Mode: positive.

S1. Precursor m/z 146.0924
++++ (above 70% of base peak): [104.0704 [C4H10NO2+ loss of CH2N2]]
+++ (30-70%): [146.0913 [C5H12N3O2+ precursor]]
++ (10-30%): [100.0756, 87.0440 [C4H7O2+ loss of CH5N3]]
+ (below 10%): [86.0600 [C4H8NO+ loss of CH4N2O], 101.0708 [C4H9N2O+ loss of CH3NO], 82.0652, 129.0656 [C5H9N2O2+ loss of NH3], 114.0660 [C4H8N3O+ loss of CH4O]]
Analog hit: Creatine | CN(CC(=O)O)C(=N)N | [M+H]+ | delta +14.0157 | +CH2. So [M+H]+ of C5H11N3O2. Likely change: one more CH2 (methylated form or homolog). The formula is firmer than the structure. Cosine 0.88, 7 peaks. RT 0.4 min.

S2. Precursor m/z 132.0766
++++ (above 70% of base peak): [90.0548 [C3H8NO2+ loss of CH2N2]]
+++ (30-70%): [132.0765 [C4H10N3O2+ precursor]]
++ (10-30%): [86.0964]
+ (below 10%): [87.0552, 114.0661]
The ion is C4H10N3O2+. RT 0.5 min.

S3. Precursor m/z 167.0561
++++ (above 70% of base peak): [167.0562 [C6H7N4O2+ precursor]]
++ (10-30%): [124.0504 [C5H6N3O+ loss of HNCO], 142.0610]
+ (below 10%): [149.0707, 150.0297 [C6H4N3O2+ loss of NH3], 149.0438, 96.0555 [C4H6N3+ loss of C2HNO2], 124.0865, 156.9745, 150.0657, 123.0661]
C6H7N4O2+; most likely C6H6N4O2 as [M+H]+. No structure assigned. Class: Imidazopyrimidines. RT 0.4 min.

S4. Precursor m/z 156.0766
++++ (above 70% of base peak): [110.0712 [C5H8N3+ histidine immonium]]
++ (10-30%): [156.0761 [C6H10N3O2+ precursor]]
+ (below 10%): [95.0603 [C5H7N2+ loss of CH3NO2], 83.0604 [C4H7N2+ from *Cc1c[nH]cn1], 93.0446, 138.0907, 86.0600]
Best structure, with high confidence: histidine, NC(Cc1c[nH]cn1)C(=O)O (C6H9N3O2, [M+H]+). RT 0.4 min.
Structure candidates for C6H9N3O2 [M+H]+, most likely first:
  90% histidine, NC(Cc1c[nH]cn1)C(=O)O
  10% something else

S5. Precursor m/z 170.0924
++++ (above 70% of base peak): [170.0923 [C7H12N3O2+ precursor]]
+++ (30-70%): [109.0759 [C6H9N2+ loss of CH3NO2], 124.0868 [C6H10N3+ loss of CH2O2], 96.0681]
++ (10-30%): [126.1024 [C6H12N3+ loss of CO2], 97.0760 [C5H9N2+ loss of C2H3NO2], 152.0705]
+ (below 10%): [100.0756, 125.0708 [C6H9N2O+ loss of CH3NO], 142.0972, 83.0603 [C4H7N2+ loss of C3H5NO2], 134.0598, 147.0247, 153.0655 [C7H9N2O2+ loss of NH3], 95.0602 [C5H7N2+ loss of C2H5NO2], 152.0818, 119.0301, 82.0652, 137.0406]
C7H11N3O2, seen as [M+H]+. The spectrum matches 3-methylhistidine, Cn1cncc1CC(N)C(=O)O (MSI level 2). Could also be 1-Methyl-L-histidine (Cn1cnc(CC(N)C(=O)O)c1). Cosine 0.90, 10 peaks. RT 0.4 min.

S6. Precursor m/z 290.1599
++++ (above 70% of base peak): [85.0284 [C4H5O2+], 290.1595 [C13H24NO6+ precursor]]
+++ (30-70%): [129.0544 [C6H9O3+], 231.0860 [C10H15O6+ loss of C3H9N]]
++ (10-30%): [101.0596 [C5H9O2+], 111.0438 [C6H7O2+], 213.0756 [C10H13O5+ loss of C3H11NO], 118.0860 [C5H12NO2+]]
+ (below 10%): [145.0606, 226.1185, 129.1020, 144.1016 [C7H14NO2+], 127.0500, 173.0554, 103.0389 [C4H7O3+], 147.0649 [C6H11O4+], 175.1066, 99.0548]
Lipid: CAR 6:1;O2 (C13H23NO6, [M+H]+). RT 0.5 min.

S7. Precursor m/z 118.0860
++++ (above 70% of base peak): [118.0859 [C5H12NO2+ precursor]]
++ (10-30%): [76.0394 [C2H6NO2+ loss of C3H6]]
+ (below 10%): [101.0343, 100.1118, 86.0963, 100.0755 [C5H10NO+ loss of H2O], 87.0439 [C4H7O2+ loss of CH5N], 100.0239]
The ion is C5H12NO2+. RT 0.4 min.

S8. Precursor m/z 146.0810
++++ (above 70% of base peak): [104.0705 [C4H10NO2+ loss of C2H2O]]
+++ (30-70%): [100.0755 [C5H10NO+ loss of CH2O2], 146.0810 [C6H12NO3+ precursor]]
++ (10-30%): [87.0440 [C4H7O2+ loss of C2H5NO]]
+ (below 10%): [86.0600 [C4H8NO+ loss of C2H4O2], 82.0651 [C5H8N+ loss of CH2O2 + H2O], 101.0707, 101.0418, 128.0705 [C6H10NO2+ loss of H2O], 98.0599, 114.0661, 87.0265, 129.0654, 76.0394]
Level 3: related to the [M+H]+ ion of 4-hydroxyproline, O=C(O)C1CC(O)CN1, with +CH2 (+14.0157 Da). Ion C6H12NO3+, neutral C6H11NO3. Probably one more CH2 (methylated form or homolog); the site is not known. The link is tentative. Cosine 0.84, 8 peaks. RT 0.5 min.

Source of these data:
Source given for the study: Homo sapiens
Instrument: Q Exactive
Study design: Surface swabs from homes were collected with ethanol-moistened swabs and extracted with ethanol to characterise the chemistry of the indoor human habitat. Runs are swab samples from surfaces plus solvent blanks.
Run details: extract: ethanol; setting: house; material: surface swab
Title: Homechem LCMS data
Tags: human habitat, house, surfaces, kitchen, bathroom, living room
